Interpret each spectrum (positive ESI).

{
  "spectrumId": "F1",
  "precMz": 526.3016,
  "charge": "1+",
  "data": [[279.1592,100,"C16H23O4+"],[431.2438,98,"C25H35O6+ loss of C2H9NO3"],[195.1019,92,"C11H15O3+"],[57.0704,65,"C4H9+"],[177.0914,33,"C11H13O2+"],[329.1762,18],[432.2455,13],[237.1481,13,"C14H21O3+"],[413.2340,12,"C25H33O5+ loss of C2H11NO4"],[193.0870,11,"C11H13O3+"],[261.1494,11,"C16H21O3+"],[235.1340,10,"C14H19O3+"],[301.1814,10,"C19H25O3+"],[280.1637,9],[196.1068,8],[151.1121,7,"C10H15O+"],[245.1185,7,"C15H17O3+"],[449.2563,7,"C25H37O7+ loss of C2H7NO2"],[235.1714,4],[219.1398,4],[275.1660,4,"C17H23O3+"]]
}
C27H44NO9+; most likely C27H40O9 as [M+NH4]+. No structure assigned. Estimated probability 0.94. Eluted at 4.4 min.

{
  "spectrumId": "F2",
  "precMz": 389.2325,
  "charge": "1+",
  "data": [[57.0704,100,"C4H9+"],[332.2231,53],[287.1645,48,"C18H23O3+ loss of C5H10O2"],[371.2239,37,"C23H31O4+ loss of H2O"],[259.1331,31,"C16H19O3+ loss of C7H14O2"],[276.1587,28],[315.1952,28,"C20H27O3+ loss of C3H6O2"],[333.2248,27],[346.2760,18],[389.2310,16,"C23H33O5+ precursor"],[80.9481,16],[233.1546,16,"C15H21O2+ loss of C8H12O3"],[277.1635,16],[343.2282,14,"C22H31O3+ loss of CH2O2"],[316.1986,14],[315.1588,14,"C19H23O4+ loss of C4H10O"],[260.1362,13],[165.1154,11],[121.1014,10,"C9H13+"],[258.1478,5],[165.0553,5,"C9H9O3+"],[121.0649,5,"C8H9O+"],[213.1283,4,"C15H17O+ loss of C8H16O4"],[215.1443,4,"C15H19O+ loss of C8H14O4"],[58.0739,4],[126.0552,4],[287.1974,4]]
}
The ion is C23H33O5+. Estimated probability 0.92. Eluted at 4.4 min.

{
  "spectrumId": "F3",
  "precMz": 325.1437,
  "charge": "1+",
  "data": [[223.0758,100,"C15H11O2+ loss of C5H10O2"],[233.0601,98],[251.0706,58,"C16H11O3+ loss of C4H10O"],[251.1069,48,"C17H15O2+ loss of C3H6O2"],[195.0807,42,"C14H11O+ loss of C6H10O3"],[167.0857,38,"C13H11+ loss of C7H10O4"],[205.0648,26,"C15H9O+ loss of C5H12O3"],[179.0858,25,"C14H11+ loss of C6H10O4"],[177.0913,18,"C11H13O2+ loss of C9H8O2"],[175.1119,17,"C12H15O+ loss of C8H6O3"],[219.1022,16,"C13H15O3+ loss of C7H6O"],[237.1122,10,"C13H17O4+ loss of C7H4"],[129.0700,9,"C10H9+ loss of C10H12O4"],[234.0634,8],[178.0781,8],[224.0789,8],[279.1014,6,"C18H15O3+ loss of C2H6O"],[57.0704,6,"C4H9+"],[149.0967,5,"C10H13O+ loss of C10H8O3"],[252.0744,5],[91.0544,4,"C7H7+"],[105.0335,4,"C7H5O+"],[252.1097,4],[194.0733,4]]
}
C20H21O4+; most likely C20H20O4 as [M+H]+. No structure assigned. Estimated probability 0.97. Eluted at 4.4 min.
Structure candidates for C20H20O4 [M+H]+, most likely first: diethyl (E)-2,3-diphenylbut-2-enedioate, CCOC(=O)C(=C(C(=O)OCC)c1ccccc1)c1ccccc1 (0.34) | not listed (0.66)

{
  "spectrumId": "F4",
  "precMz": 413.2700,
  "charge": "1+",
  "data": [[57.0704,100,"C4H9+"],[309.1844,66,"C21H25O2+ loss of C5H12O2"],[395.2589,29,"C26H35O3+ loss of H2O"],[195.1382,12,"C12H19O2+"],[253.1230,11,"C17H17O2+ loss of C9H20O2"],[109.1015,10,"C8H13+"],[281.1021,10]]
}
The ion is C26H37O4+. Estimated probability 0.97. Eluted at 4.4 min.

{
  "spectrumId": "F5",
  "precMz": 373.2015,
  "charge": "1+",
  "data": [[373.2013,100,"C22H29O5+ precursor"],[355.1908,52,"C22H27O4+ loss of H2O"],[327.1955,38,"C21H27O3+ loss of CH2O2"],[317.1381,14,"C18H21O5+ loss of C4H8"],[246.0866,8],[356.1938,7],[57.0704,7,"C4H9+"],[328.1993,5],[83.0858,5,"C6H11+"],[69.0703,4,"C5H9+"],[81.0701,4,"C6H9+"],[271.1326,4,"C17H19O3+ loss of C5H10O2"],[97.1016,4,"C7H13+"],[109.1017,4,"C8H13+"],[95.0858,4,"C7H11+"],[163.1122,3,"C11H15O+"],[317.1777,3],[355.2253,3],[80.9480,3]]
}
The ion is C22H29O5+. Estimated probability 1.00. Eluted at 4.4 min.

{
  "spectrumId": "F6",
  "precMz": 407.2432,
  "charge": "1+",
  "data": [[407.2434,100,"C23H35O6+ precursor"],[57.0704,49,"C4H9+"],[323.1850,15,"C18H27O5+ loss of C5H8O"],[261.1852,10,"C17H25O2+ loss of C6H10O4"],[205.1228,8,"C13H17O2+"],[223.1334,5,"C13H19O3+ loss of C10H16O3"],[127.0755,4,"C7H11O2+"],[279.1958,4,"C17H27O3+ loss of C6H8O3"],[249.1849,4,"C16H25O2+ loss of C7H10O4"],[289.1796,4,"C18H25O3+ loss of C5H10O3"],[345.2434,3,"C22H33O3+ loss of CH2O3"],[177.1280,3,"C12H17O+"],[221.1907,3,"C15H25O+ loss of C8H10O5"],[163.1119,3,"C11H15O+"],[363.2539,3,"C22H35O4+ loss of CO2"],[317.2482,2,"C21H33O2+ loss of C2H2O4"],[233.1909,2,"C16H25O+ loss of C7H10O5"],[179.1073,2,"C11H15O2+"]]
}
C23H35O6+; most likely C23H34O6 as [M+H]+. No structure assigned. Estimated probability 0.88. Eluted at 4.5 min.

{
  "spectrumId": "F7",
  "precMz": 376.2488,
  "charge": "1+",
  "data": [[134.0602,100],[57.0704,91,"C4H9+"],[341.2116,56,"C22H29O3+ loss of H2O + NH3"],[255.1381,53],[344.2226,40,"C21H30NO3+ loss of CH4O"],[194.0816,28,"C10H12NO3+ loss of C12H22O"],[109.1014,21,"C8H13+"],[95.0856,20,"C7H11+"],[162.0553,18,"C9H8NO2+"],[303.1595,15,"C18H23O4+ loss of C4H11N"],[195.1380,14,"C12H19O2+ loss of C10H15NO2"],[71.0860,11,"C5H11+"],[183.1750,9,"C12H23O+ loss of C10H11NO3"],[85.1013,9,"C6H13+"],[180.0663,8,"C9H10NO3+ loss of C13H24O"],[123.1175,7,"C9H15+"],[233.1542,7,"C15H21O2+ loss of C7H13NO2"],[342.2178,7],[81.0703,6,"C6H9+"],[83.0861,6,"C6H11+"],[135.0640,6],[151.1485,5,"C11H19+"],[256.1418,5],[80.9483,5],[335.1685,5]]
}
The ion is C22H34NO4+. Estimated probability 0.99. Eluted at 4.5 min.

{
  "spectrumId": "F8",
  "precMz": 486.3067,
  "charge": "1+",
  "data": [[57.0704,100,"C4H9+"],[251.1281,92,"C14H19O4+"],[307.1901,58,"C18H27O4+ loss of C7H17NO4"],[165.0551,13,"C9H9O3+"],[223.1328,10,"C13H19O3+"],[177.1279,8,"C12H17O+"],[165.1278,7,"C11H17O+"],[233.1175,6,"C14H17O3+"],[205.1232,5,"C13H17O2+"],[263.1646,5,"C16H23O3+"],[191.0711,5,"C11H11O3+"],[447.3481,4]]
}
C25H44NO8+; most likely C25H40O8 as [M+NH4]+. No structure assigned. Estimated probability 0.91. Eluted at 4.6 min.

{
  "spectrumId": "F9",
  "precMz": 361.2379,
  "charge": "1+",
  "data": [[343.2276,100,"C22H31O3+ loss of H2O"],[233.1539,21,"C15H21O2+ loss of C7H12O2"],[57.0704,17,"C4H9+"],[344.2310,12],[305.1746,5,"C18H25O4+ loss of C4H8"],[299.2367,5,"C21H31O+ loss of CH2O3"],[287.1640,5,"C18H23O3+ loss of C4H10O"],[361.2384,4,"C22H33O4+ precursor"],[203.1070,4,"C13H15O2+ loss of C9H18O2"]]
}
The ion is C22H33O4+. Estimated probability 1.00. Eluted at 4.6 min.

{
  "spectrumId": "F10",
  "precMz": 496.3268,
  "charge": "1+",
  "data": [[57.0704,100,"C4H9+"],[205.1227,31,"C13H17O2+"],[289.1793,27,"C18H25O3+"],[261.1129,18,"C15H17O4+"],[271.1696,17,"C18H23O2+"],[317.1754,17],[233.1182,17,"C14H17O3+"],[215.1074,13,"C14H15O2+"],[179.1067,11,"C11H15O2+"],[335.1853,10,"C19H27O5+ loss of C8H19NO2"],[375.2160,10],[187.1123,9,"C13H15O+"],[265.1799,8,"C16H25O3+"],[101.0713,8],[419.2449,7,"C24H35O6+ loss of C3H11NO"],[218.1304,7],[243.1751,7,"C17H23O+"],[447.3496,4],[153.0918,4,"C9H13O2+"],[127.0756,4,"C7H11O2+"],[151.1117,4,"C10H15O+"]]
}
C27H46NO7+; most likely C27H42O7 as [M+NH4]+. No structure assigned. Estimated probability 0.94. Eluted at 4.6 min.

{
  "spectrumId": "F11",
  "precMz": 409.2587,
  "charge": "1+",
  "data": [[57.0704,100,"C4H9+"],[381.2646,23,"C22H37O5+ loss of CO"],[249.1850,18,"C16H25O2+ loss of C7H12O4"],[267.1964,13,"C16H27O3+ loss of C7H10O3"],[291.1956,11,"C18H27O3+ loss of C5H10O3"],[319.1901,11,"C19H27O4+ loss of C4H10O2"],[369.2044,10],[169.1225,10,"C10H17O2+"],[375.2537,10],[127.0755,8,"C7H11O2+"],[165.1278,7,"C11H17O+"],[235.1334,6,"C14H19O3+ loss of C9H18O3"],[363.2538,6,"C22H35O4+ loss of CH2O2"],[167.1071,6,"C10H15O2+"],[123.1173,5,"C9H15+"],[237.1855,4,"C15H25O2+ loss of C8H12O4"],[97.0650,4,"C6H9O+"],[249.1486,4,"C15H21O3+ loss of C8H16O3"]]
}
The ion is C23H37O6+. Estimated probability 0.97. Eluted at 4.7 min.

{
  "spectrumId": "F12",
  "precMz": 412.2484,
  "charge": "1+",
  "data": [[412.2497,100,"C25H34NO4+ precursor"],[394.2387,75,"C25H32NO3+ loss of H2O"],[338.1752,49,"C21H24NO3+ loss of C4H10O"],[57.0705,40,"C4H9+"],[287.1640,32,"C18H23O3+ loss of C7H11NO"],[356.1870,19,"C21H26NO4+ loss of C4H8"],[325.2166,14,"C22H29O2+ loss of C3H5NO2"],[297.2210,13,"C21H29O+ loss of C4H5NO3"],[370.2070,12],[395.2418,10],[239.1650,8,"C14H23O3+ loss of C11H11NO"],[231.1362,5],[352.2301,5]]
}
C25H34NO4+; most likely C25H33NO4 as [M+H]+. No structure assigned. Estimated probability 0.92. Eluted at 4.7 min.

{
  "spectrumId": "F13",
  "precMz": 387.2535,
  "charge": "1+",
  "data": [[57.0704,100,"C4H9+"],[387.2549,47,"C24H35O4+ precursor"],[247.1334,31,"C15H19O3+ loss of C9H16O"],[313.1804,20,"C20H25O3+ loss of C4H10O"],[229.1227,20,"C15H17O2+ loss of C9H18O2"],[257.1175,19,"C16H17O3+ loss of C8H18O"],[303.1955,17,"C19H27O3+ loss of C5H8O"],[285.1840,6,"C19H25O2+ loss of C5H10O2"],[313.1435,6],[219.1385,6,"C14H19O2+ loss of C10H16O2"],[355.2288,5,"C23H31O3+ loss of CH4O"],[331.1543,5],[119.0496,5,"C8H7O+"],[331.1918,5,"C20H27O4+ loss of C4H8"],[277.1808,5,"C17H25O3+ loss of C7H10O"],[369.2438,4,"C24H33O3+ loss of H2O"]]
}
The ion is C24H35O4+. Estimated probability 1.00. Eluted at 4.8 min.

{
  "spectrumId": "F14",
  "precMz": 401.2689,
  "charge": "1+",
  "data": [[233.1903,100,"C16H25O+ loss of C9H12O3"],[327.1955,13,"C21H27O3+ loss of C4H10O"],[301.1795,12,"C19H25O3+ loss of C6H12O"],[357.2430,11,"C23H33O3+ loss of C2H4O"],[299.2003,8,"C20H27O2+ loss of C5H10O2"],[234.1936,8],[57.0704,5,"C4H9+"]]
}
C25H37O4+; most likely C25H36O4 as [M+H]+. No structure assigned. Estimated probability 0.87. Eluted at 4.9 min.

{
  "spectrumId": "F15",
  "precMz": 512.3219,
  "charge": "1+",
  "data": [[245.1175,100,"C15H17O3+"],[207.1019,74,"C12H15O3+"],[301.1796,56],[333.2062,53,"C20H29O4+ loss of C7H17NO4"],[57.0704,49,"C4H9+"],[195.1019,49,"C11H15O3+"],[239.1281,46,"C13H19O4+"],[277.1434,32,"C16H21O4+"],[221.1178,30,"C13H17O3+"],[179.1069,21,"C11H15O2+"],[281.1384,19,"C15H21O5+"],[247.1331,19,"C15H19O3+"],[231.1384,18,"C15H19O2+"],[169.0863,17,"C9H13O3+"],[249.1850,16,"C16H25O2+"],[217.1229,15,"C14H17O2+"],[193.1226,15,"C12H17O2+"],[315.1952,14],[259.1330,13,"C16H19O3+"],[161.0964,13,"C11H13O+"],[357.2433,10],[246.1209,10],[181.1228,9,"C11H17O2+"],[189.1277,9,"C13H17O+"],[109.0649,9,"C7H9O+"],[319.1900,9,"C19H27O4+ loss of C8H19NO4"],[121.1013,8,"C9H13+"],[334.2095,7]]
}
C27H46NO8+; most likely C27H42O8 as [M+NH4]+. No structure assigned. Estimated probability 0.97. Eluted at 4.9 min.

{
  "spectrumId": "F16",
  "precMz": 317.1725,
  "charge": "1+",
  "data": [[317.1726,100,"C17H26NaO4+ precursor"],[235.1696,58,"C15H23O2+ loss of C2H3NaO2"],[257.1514,44,"C15H22NaO2+ loss of C2H4O2"],[57.0704,17,"C4H9+"],[80.9483,9],[193.1590,8,"C13H21O+ loss of C4H5NaO3"],[179.1070,7,"C11H15O2+ loss of C6H11NaO2"],[161.0962,6,"C11H13O+ loss of C6H13NaO3"],[236.1725,3],[82.9450,3],[258.1545,3],[151.1120,3,"C10H15O+ loss of C7H11NaO3"],[177.1271,3,"C12H17O+ loss of C5H9NaO3"]]
}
C17H26NaO4+; most likely C17H26O4 as [M+Na]+. No structure assigned. Estimated probability 0.98. Eluted at 4.9 min.

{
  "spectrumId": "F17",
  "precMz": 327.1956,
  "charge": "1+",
  "data": [[57.0704,100,"C4H9+"],[239.1070,72,"C16H15O2+ loss of C5H12O"],[271.1329,17,"C17H19O3+ loss of C4H8"],[227.1071,16,"C15H15O2+ loss of C6H12O"],[327.1956,16,"C21H27O3+ precursor"],[214.0991,12,"C14H14O2+•"],[237.1277,9,"C17H17O+ loss of C4H10O2"],[204.1148,8],[240.1105,6],[229.1227,6,"C15H17O2+ loss of C6H10O"],[203.1068,5,"C13H15O2+ loss of C8H12O"],[195.0808,5,"C14H11O+ loss of C7H16O2"],[299.2001,4,"C20H27O2+ loss of CO"],[256.1098,4]]
}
The ion is C21H27O3+. Estimated probability 1.00. Eluted at 4.9 min.

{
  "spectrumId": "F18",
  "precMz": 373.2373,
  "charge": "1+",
  "data": [[57.0705,100,"C4H9+"],[289.1798,61,"C18H25O3+ loss of C5H8O"],[373.2366,58,"C23H33O4+ precursor"],[217.1228,31,"C14H17O2+ loss of C9H16O2"],[311.2367,30,"C22H31O+ loss of CH2O3"],[299.1639,25,"C19H23O3+ loss of C4H10O"],[255.1746,21,"C18H23O+ loss of C5H10O3"],[271.1690,16,"C18H23O2+ loss of C5H10O2"],[273.1849,13,"C18H25O2+ loss of C5H8O2"],[317.1751,12,"C19H25O4+ loss of C4H8"],[199.1124,6,"C14H15O+ loss of C9H18O3"],[290.1834,5],[187.1121,5,"C13H15O+ loss of C10H18O3"],[243.1022,5,"C15H15O3+ loss of C8H18O"]]
}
The ion is C23H33O4+. Class: Benzene and substituted derivatives. Estimated probability 0.97. Eluted at 4.9 min.

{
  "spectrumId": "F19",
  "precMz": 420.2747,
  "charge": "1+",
  "data": [[347.1862,100,"C20H27O5+ loss of C4H11N"],[235.0605,81,"C12H11O5+ loss of C12H27N"],[291.1227,70,"C16H19O5+ loss of C8H19N"],[343.2276,49,"C22H31O3+ loss of C2H7NO2"],[403.2487,38,"C24H35O5+ loss of NH3"],[175.0393,30,"C10H7O3+"],[57.0704,29,"C4H9+"],[217.0501,22,"C12H9O4+"],[203.0340,20,"C11H7O4+"],[287.1641,17,"C18H23O3+ loss of C6H15NO2"],[109.0650,13,"C7H9O+"],[348.1898,10],[169.0863,9,"C9H13O3+"],[197.0811,8,"C10H13O4+"],[189.0552,6,"C11H9O3+"],[404.2539,6],[292.1260,6],[259.0962,6],[344.2304,6],[73.0652,4,"C4H9O+"]]
}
C24H38NO5+; most likely C24H34O5 as [M+NH4]+. No structure assigned. Estimated probability 0.99. Eluted at 5.0 min.

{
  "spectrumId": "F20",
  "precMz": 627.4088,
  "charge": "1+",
  "data": [[325.1988,100,"C16H30NaO5+"],[57.0706,25,"C4H9+"],[233.1548,10,"C15H21O2+"],[491.7553,9],[80.9486,8],[417.1172,7],[149.1303,7],[86.0892,7],[191.0698,6,"C11H11O3+"],[112.9026,6],[88.1032,6],[90.0113,6]]
}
C32H60NaO10+; most likely C16H30O5 as [2M+Na]+. No structure assigned. This ion alone may not settle the call. Estimated probability 0.91. Eluted at 5.0 min.

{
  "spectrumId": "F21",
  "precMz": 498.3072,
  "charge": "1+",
  "data": [[57.0704,100,"C4H9+"],[421.2589,95,"C24H37O6+ loss of C2H7NO2"],[319.1903,83,"C19H27O4+ loss of C7H17NO4"],[337.2016,46,"C19H29O5+ loss of C7H15NO3"],[291.1953,36,"C18H27O3+"],[457.2565,26],[323.2001,16],[179.0706,16,"C10H11O3+"],[263.1283,16,"C15H19O4+"],[397.2356,16,"C25H33O4+ loss of CH11NO4"],[305.1748,15,"C18H25O4+ loss of C8H19NO4"],[267.1381,14,"C18H19O2+"],[80.9483,7],[233.1547,7,"C15H21O2+"],[379.2108,6,"C21H31O6+ loss of C5H13NO2"],[101.0712,6],[235.1339,6,"C14H19O3+"],[281.1382,5,"C15H21O5+"],[211.1328,4,"C12H19O3+"],[59.0609,4],[424.2657,4]]
}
C26H44NO8+; most likely C26H40O8 as [M+NH4]+. No structure assigned. Estimated probability 0.99. Eluted at 5.0 min.

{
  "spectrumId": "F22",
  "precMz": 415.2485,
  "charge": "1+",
  "data": [[301.1433,100,"C18H21O4+ loss of C7H14O"],[357.2068,80,"C22H29O4+ loss of C3H6O"],[57.0704,14,"C4H9+"],[259.1329,10,"C16H19O3+ loss of C9H16O2"],[358.2100,9],[302.1465,8],[299.1638,8,"C19H23O3+ loss of C6H12O2"],[285.1120,6,"C17H17O4+ loss of C8H18O"],[245.0811,6,"C14H13O4+ loss of C11H22O"],[257.1173,5,"C16H17O3+ loss of C9H18O2"],[203.0704,5,"C12H11O3+"]]
}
Best ion formula, uncertain: C25H35O5+. Estimated probability 0.52. Eluted at 5.1 min.

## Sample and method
Source given for the study: environmental samples
Instrument: Q Exactive
Preparation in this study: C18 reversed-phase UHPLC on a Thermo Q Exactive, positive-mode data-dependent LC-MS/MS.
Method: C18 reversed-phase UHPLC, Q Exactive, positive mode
Title: EMP 500 Metabolomics
Accession: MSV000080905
